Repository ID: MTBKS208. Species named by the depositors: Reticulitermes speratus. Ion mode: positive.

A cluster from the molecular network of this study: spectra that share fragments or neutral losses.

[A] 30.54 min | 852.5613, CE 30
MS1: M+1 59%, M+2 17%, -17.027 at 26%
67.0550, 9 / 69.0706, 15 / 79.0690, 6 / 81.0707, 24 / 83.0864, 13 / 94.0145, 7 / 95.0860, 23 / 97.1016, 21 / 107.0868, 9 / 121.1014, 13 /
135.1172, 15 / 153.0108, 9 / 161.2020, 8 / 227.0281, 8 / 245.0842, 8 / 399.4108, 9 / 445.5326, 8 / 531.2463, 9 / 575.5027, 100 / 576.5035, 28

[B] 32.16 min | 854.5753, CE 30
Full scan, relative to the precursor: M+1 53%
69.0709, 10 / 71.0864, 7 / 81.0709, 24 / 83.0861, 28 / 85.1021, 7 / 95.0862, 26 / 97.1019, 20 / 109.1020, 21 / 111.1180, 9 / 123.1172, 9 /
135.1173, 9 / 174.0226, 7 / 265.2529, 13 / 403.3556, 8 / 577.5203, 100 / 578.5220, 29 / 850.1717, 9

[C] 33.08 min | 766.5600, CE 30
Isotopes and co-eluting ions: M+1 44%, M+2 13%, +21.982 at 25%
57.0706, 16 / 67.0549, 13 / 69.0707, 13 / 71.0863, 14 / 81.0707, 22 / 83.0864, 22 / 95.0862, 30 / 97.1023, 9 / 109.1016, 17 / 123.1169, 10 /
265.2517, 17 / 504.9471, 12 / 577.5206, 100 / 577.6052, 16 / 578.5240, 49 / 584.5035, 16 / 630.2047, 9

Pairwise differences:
C to B: +88.0153, +C3H4O3
A to B: +2.0141, +H2

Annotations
C: phosphatidylglycerol (or its isomer BMP); PG 34:1; C40H77O10P; [M+NH4]+.
B: [M+NH4]+ of PI 34:1, C43H81O13P (rule-based lipid annotation). Only the total of carbons and double bonds is known.
A: Fragment formulas: 97.1016 C7H13+, 95.0860 C7H11+, 81.0707 C6H9+, 69.0706 C5H9+. [M+NH4]+ of PI 34:2, C43H79O13P (rule-based lipid annotation).
